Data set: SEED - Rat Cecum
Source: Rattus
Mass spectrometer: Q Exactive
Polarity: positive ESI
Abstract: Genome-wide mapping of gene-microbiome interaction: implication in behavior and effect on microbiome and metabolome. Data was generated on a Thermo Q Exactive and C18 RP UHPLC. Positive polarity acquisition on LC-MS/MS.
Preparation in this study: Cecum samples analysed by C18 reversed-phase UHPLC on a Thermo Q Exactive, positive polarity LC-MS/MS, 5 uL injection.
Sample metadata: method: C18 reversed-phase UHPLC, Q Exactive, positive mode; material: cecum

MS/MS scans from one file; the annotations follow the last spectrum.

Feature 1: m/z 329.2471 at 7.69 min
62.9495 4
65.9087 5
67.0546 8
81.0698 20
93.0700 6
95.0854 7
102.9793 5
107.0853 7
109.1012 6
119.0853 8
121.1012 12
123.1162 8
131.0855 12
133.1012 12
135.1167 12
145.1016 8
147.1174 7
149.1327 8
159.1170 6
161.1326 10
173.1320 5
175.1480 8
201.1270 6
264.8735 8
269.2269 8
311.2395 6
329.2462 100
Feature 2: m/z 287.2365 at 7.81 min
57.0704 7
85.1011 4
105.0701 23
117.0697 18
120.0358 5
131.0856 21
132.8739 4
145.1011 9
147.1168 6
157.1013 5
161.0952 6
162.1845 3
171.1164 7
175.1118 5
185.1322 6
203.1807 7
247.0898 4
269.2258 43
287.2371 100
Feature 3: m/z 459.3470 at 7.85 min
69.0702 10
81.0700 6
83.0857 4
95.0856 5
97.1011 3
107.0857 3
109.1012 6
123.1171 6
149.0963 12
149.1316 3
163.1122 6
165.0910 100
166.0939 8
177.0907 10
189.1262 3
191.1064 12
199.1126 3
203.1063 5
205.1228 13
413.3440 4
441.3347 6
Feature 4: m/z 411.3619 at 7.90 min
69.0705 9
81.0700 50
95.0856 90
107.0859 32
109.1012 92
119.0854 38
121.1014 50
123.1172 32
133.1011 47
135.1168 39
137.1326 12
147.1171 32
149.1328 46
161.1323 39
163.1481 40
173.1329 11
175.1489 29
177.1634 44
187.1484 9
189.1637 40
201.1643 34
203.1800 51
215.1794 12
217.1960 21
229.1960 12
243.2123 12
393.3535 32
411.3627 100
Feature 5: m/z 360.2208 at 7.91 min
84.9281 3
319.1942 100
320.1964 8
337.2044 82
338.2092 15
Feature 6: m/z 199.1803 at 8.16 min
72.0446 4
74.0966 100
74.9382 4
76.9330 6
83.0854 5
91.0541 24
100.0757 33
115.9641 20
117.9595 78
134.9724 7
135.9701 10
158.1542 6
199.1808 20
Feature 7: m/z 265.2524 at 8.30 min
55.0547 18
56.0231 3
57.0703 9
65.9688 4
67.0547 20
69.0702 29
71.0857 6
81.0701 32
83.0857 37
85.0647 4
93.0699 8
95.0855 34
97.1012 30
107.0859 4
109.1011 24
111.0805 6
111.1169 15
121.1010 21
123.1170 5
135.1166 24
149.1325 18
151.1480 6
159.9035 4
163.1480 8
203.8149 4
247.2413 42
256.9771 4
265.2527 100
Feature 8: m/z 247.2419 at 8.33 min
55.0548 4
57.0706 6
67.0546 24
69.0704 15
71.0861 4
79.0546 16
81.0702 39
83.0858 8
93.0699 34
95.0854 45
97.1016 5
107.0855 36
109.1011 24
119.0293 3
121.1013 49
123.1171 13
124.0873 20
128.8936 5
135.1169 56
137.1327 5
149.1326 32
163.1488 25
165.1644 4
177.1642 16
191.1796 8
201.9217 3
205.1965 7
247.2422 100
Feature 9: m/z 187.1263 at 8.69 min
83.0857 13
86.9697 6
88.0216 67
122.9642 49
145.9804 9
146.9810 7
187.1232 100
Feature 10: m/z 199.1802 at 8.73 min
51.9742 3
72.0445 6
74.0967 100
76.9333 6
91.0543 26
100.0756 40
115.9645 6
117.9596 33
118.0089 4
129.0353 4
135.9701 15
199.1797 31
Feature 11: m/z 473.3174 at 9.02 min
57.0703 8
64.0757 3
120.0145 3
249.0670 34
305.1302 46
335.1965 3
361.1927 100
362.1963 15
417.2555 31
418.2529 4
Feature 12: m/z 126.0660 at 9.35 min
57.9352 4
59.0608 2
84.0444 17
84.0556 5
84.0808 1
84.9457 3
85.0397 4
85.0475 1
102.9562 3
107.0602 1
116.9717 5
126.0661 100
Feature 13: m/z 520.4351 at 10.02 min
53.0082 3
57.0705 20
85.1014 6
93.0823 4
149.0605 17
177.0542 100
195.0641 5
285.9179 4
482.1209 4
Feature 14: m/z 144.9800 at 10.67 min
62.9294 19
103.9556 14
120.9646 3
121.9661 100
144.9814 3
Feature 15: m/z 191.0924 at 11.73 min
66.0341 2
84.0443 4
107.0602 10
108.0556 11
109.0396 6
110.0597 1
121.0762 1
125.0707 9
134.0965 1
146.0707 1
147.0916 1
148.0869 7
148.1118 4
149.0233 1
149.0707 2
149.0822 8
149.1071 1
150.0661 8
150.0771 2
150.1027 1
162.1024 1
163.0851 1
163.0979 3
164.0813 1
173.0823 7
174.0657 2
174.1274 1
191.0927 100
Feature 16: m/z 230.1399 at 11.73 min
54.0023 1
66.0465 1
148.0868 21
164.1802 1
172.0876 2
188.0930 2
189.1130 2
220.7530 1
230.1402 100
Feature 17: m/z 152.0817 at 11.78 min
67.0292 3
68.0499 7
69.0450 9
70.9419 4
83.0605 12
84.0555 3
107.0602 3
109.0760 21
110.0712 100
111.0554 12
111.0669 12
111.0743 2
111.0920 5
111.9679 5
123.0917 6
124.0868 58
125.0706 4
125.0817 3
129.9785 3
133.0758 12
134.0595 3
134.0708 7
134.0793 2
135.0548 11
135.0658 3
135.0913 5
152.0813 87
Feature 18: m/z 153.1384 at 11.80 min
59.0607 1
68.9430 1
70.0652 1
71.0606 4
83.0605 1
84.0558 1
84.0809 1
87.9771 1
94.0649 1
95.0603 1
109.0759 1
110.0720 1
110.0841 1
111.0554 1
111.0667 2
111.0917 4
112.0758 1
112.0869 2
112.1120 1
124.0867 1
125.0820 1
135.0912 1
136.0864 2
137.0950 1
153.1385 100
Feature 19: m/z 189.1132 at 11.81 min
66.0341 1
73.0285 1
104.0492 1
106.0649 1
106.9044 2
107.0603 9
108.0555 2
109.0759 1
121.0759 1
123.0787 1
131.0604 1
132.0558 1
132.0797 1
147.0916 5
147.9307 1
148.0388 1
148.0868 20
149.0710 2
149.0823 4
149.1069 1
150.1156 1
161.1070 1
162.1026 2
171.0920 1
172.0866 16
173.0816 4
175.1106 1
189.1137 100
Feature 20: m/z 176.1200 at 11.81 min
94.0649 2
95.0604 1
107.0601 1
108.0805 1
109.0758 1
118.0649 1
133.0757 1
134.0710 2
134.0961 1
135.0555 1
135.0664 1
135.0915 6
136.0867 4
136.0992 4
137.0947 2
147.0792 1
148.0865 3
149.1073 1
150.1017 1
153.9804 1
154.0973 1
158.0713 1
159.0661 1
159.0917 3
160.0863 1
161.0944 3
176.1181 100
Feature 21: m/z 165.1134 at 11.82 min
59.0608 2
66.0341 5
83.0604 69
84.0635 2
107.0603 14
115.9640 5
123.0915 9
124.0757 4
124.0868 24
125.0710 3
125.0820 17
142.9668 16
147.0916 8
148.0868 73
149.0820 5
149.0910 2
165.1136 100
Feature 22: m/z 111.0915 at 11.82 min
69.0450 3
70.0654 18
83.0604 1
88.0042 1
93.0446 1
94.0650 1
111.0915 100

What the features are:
1 (329.2471): Composition C22H33O2+; not identified further. Class: Fatty Acyls.
Assigned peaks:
329.2462: C22H33O2+ precursor
269.2269: C20H29+
201.1270: C14H17O+
175.1480: C13H19+
173.1320: C13H17+
161.1326: C12H17+
159.1170: C12H15+
149.1327: C11H17+
147.1174: C11H15+
145.1016: C11H13+
135.1167: C10H15+
133.1012: C10H13+
131.0855: C10H11+
123.1162: C9H15+
121.1012: C9H13+
119.0853: C9H11+
109.1012: C8H13+
107.0853: C8H11+
95.0854: C7H11+
93.0700: C7H9+
81.0698: C6H9+
67.0546: C5H7+
2 (287.2365): Composition C20H31O+; not identified further. Class: Fatty Acyls.
Assigned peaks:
287.2371: C20H31O+ precursor
269.2258: C20H29+
185.1322: C14H17+
175.1118: C12H15O+
171.1164: C13H15+
161.0952: C11H13O+
157.1013: C12H13+
147.1168: C11H15+
145.1011: C11H13+
131.0856: C10H11+
117.0697: C9H9+
105.0701: C8H9+
85.1011: C6H13+
57.0704: C4H9+
3 (459.3470): Composition C29H47O4+; not identified further. Class: Prenol lipids.
Assigned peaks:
441.3347: C29H45O3+
205.1228: C13H17O2+
203.1063: C13H15O2+
191.1064: C12H15O2+
177.0907: C11H13O2+
165.0910: C10H13O2+
163.1122: C11H15O+
149.0963: C10H13O+
123.1171: C9H15+
109.1012: C8H13+
95.0856: C7H11+
83.0857: C6H11+
81.0700: C6H9+
69.0702: C5H9+
4 (411.3619): Composition C29H47O+; not identified further.
Assigned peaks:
411.3627: C29H47O+ precursor
229.1960: C17H25+
217.1960: C16H25+
215.1794: C16H23+
203.1800: C15H23+
201.1643: C15H21+
189.1637: C14H21+
187.1484: C14H19+
177.1634: C13H21+
175.1489: C13H19+
173.1329: C13H17+
163.1481: C12H19+
161.1323: C12H17+
149.1328: C11H17+
147.1171: C11H15+
137.1326: C10H17+
135.1168: C10H15+
133.1011: C10H13+
123.1172: C9H15+
121.1014: C9H13+
119.0854: C9H11+
109.1012: C8H13+
107.0859: C8H11+
95.0856: C7H11+
81.0700: C6H9+
69.0705: C5H9+
5 (360.2208): No confident match or formula.
6 (199.1803): Ion C11H23N2O+, likely [M+H]+ of C11H22N2O; structure open. Class: Organic carbonic acids and derivatives.
Assigned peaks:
199.1808: C11H23N2O+ precursor
158.1542: C9H20NO+
100.0757: C5H10NO+
91.0541: C7H7+
83.0854: C6H11+
74.0966: C4H12N+
72.0446: C3H6NO+
Ranked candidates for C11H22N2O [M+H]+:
38% 3-cyclohexyl-1,1-diethylurea, CCN(CC)C(=O)NC1CCCCC1
62% something else
7 (265.2524): [M+H-H2O]+ of FA 18:1, C18H34O2; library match, given at the level the spectrum supports. (fatty acid).
Assigned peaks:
265.2527: C18H33O+ precursor
247.2413: C18H31+
163.1480: C12H19+
151.1480: C11H19+
149.1325: C11H17+
135.1166: C10H15+
123.1170: C9H15+
121.1010: C9H13+
111.1169: C8H15+
111.0805: C7H11O+
109.1011: C8H13+
107.0859: C8H11+
97.1012: C7H13+
95.0855: C7H11+
93.0699: C7H9+
85.0647: C5H9O+
83.0857: C6H11+
81.0701: C6H9+
71.0857: C5H11+
69.0702: C5H9+
67.0547: C5H7+
57.0703: C4H9+
55.0547: C4H7+
8 (247.2419): Composition C18H31+; not identified further.
Assigned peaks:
247.2422: C18H31+ precursor
191.1796: C14H23+
177.1642: C13H21+
165.1644: C12H21+
163.1488: C12H19+
149.1326: C11H17+
137.1327: C10H17+
135.1169: C10H15+
123.1171: C9H15+
121.1013: C9H13+
109.1011: C8H13+
107.0855: C8H11+
97.1016: C7H13+
95.0854: C7H11+
93.0699: C7H9+
83.0858: C6H11+
81.0702: C6H9+
79.0546: C6H7+
71.0861: C5H11+
69.0704: C5H9+
67.0546: C5H7+
57.0706: C4H9+
55.0548: C4H7+
9 (187.1263): Unknown.
10 (199.1802): Ion C11H23N2O+, likely [M+H]+ of C11H22N2O; structure open. Class: Organic carbonic acids and derivatives.
Assigned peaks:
199.1797: C11H23N2O+ precursor
100.0756: C5H10NO+
91.0543: C7H7+
74.0967: C4H12N+
72.0445: C3H6NO+
Ranked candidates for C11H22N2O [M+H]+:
38% 3-cyclohexyl-1,1-diethylurea, CCN(CC)C(=O)NC1CCCCC1
62% something else
11 (473.3174): Ion C29H46O3P+, likely [M+H]+ of C29H45O3P; structure open. Class: Benzene and substituted derivatives.
Assigned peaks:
417.2555: C25H38O3P+
361.1927: C21H30O3P+
305.1302: C17H22O3P+
249.0670: C13H14O3P+
57.0703: C4H9+
Ranked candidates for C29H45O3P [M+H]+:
25% CC(C)(C)c1ccc(OP(C)(=O)Oc2ccc(C(C)(C)C)cc2C(C)(C)C)c(C(C)(C)C)c1
14% bis(2,4-ditert-butylphenyl) methyl phosphite, COP(Oc1ccc(C(C)(C)C)cc1C(C)(C)C)Oc1ccc(C(C)(C)C)cc1C(C)(C)C
11% Cc1cc(C(C)(C)C)c(OP(O)Oc2ccc(C(C)(C)C)cc2C(C)(C)C)c(C(C)(C)C)c1
50% something else
12 (126.0660): Ion C5H8N3O+, likely [M+H]+ of C5H7N3O; structure open.
Assigned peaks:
126.0661: C5H8N3O+ precursor
85.0397: C3H5N2O+
84.0556: C3H6N3+
84.0444: C4H6NO+
59.0608: C2H7N2+
Ranked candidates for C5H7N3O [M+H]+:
48% 2-amino-4-hydroxy-6-methylpyrimidine, Cc1cc(O)nc(N)n1
52% something else
13 (520.4351): Ion C32H58NO4+, likely [M+NH4]+ of C32H54O4; structure open.
Assigned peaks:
177.0542: C10H9O3+
149.0605: C9H9O2+
85.1014: C6H13+
57.0705: C4H9+
14 (144.9800): Unknown.
15 (191.0924): Composition C9H11N4O+; not identified further.
Assigned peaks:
191.0927: C9H11N4O+ precursor
174.0657: C9H8N3O+
173.0823: C9H9N4+
164.0813: C8H10N3O+
163.0979: C8H11N4+
150.0661: C7H8N3O+
149.0822: C7H9N4+
149.0707: C8H9N2O+
148.0869: C8H10N3+
146.0707: C8H8N3+
125.0707: C6H9N2O+
121.0762: C7H9N2+
109.0396: C5H5N2O+
108.0556: C5H6N3+
107.0602: C6H7N2+
84.0443: C4H6NO+
66.0341: C4H4N+
16 (230.1399): Composition C12H16N5+; not identified further.
Assigned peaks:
230.1402: C12H16N5+ precursor
189.1130: C10H13N4+
188.0930: C9H10N5+
172.0876: C10H10N3+
148.0868: C8H10N3+
17 (152.0817): Composition C7H10N3O+; not identified further.
Assigned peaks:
152.0813: C7H10N3O+ precursor
135.0548: C7H7N2O+
134.0708: C7H8N3+
125.0706: C6H9N2O+
124.0868: C6H10N3+
111.0554: C5H7N2O+
110.0712: C5H8N3+
109.0760: C6H9N2+
83.0605: C4H7N2+
69.0450: C3H5N2+
68.0499: C4H6N+
18 (153.1384): Composition C9H17N2+; not identified further.
Assigned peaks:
153.1385: C9H17N2+ precursor
112.1120: C7H14N+
111.0917: C6H11N2+
109.0759: C6H9N2+
95.0603: C5H7N2+
94.0649: C6H8N+
84.0809: C5H10N+
83.0605: C4H7N2+
71.0606: C3H7N2+
70.0652: C4H8N+
59.0607: C2H7N2+
19 (189.1132): Composition C10H13N4+; not identified further.
Assigned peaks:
189.1137: C10H13N4+ precursor
173.0816: C9H9N4+
172.0866: C10H10N3+
162.1026: C9H12N3+
149.1069: C9H13N2+
149.0823: C7H9N4+
148.0868: C8H10N3+
147.0916: C9H11N2+
131.0604: C8H7N2+
108.0555: C5H6N3+
107.0603: C6H7N2+
20 (176.1200): Composition C10H14N3+; not identified further.
Assigned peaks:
176.1181: C10H14N3+ precursor
161.0944: C9H11N3+•
160.0863: C9H10N3+
159.0917: C10H11N2+
150.1017: C8H12N3+
149.1073: C9H13N2+
148.0865: C8H10N3+
147.0792: C8H9N3+•
137.0947: C7H11N3+•
136.0992: C8H12N2+•
136.0867: C7H10N3+
135.0915: C8H11N2+
134.0961: C9H12N+
134.0710: C7H8N3+
133.0757: C8H9N2+
118.0649: C8H8N+
109.0758: C6H9N2+
108.0805: C7H10N+
107.0601: C6H7N2+
95.0604: C5H7N2+
94.0649: C6H8N+
21 (165.1134): Composition C8H13N4+; not identified further.
Assigned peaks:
165.1136: C8H13N4+ precursor
149.0820: C7H9N4+
148.0868: C8H10N3+
125.0820: C5H9N4+
124.0868: C6H10N3+
123.0915: C7H11N2+
107.0603: C6H7N2+
83.0604: C4H7N2+
66.0341: C4H4N+
22 (111.0915): Composition C6H11N2+; not identified further.
Assigned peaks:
111.0915: C6H11N2+ precursor
83.0604: C4H7N2+
70.0654: C4H8N+
69.0450: C3H5N2+
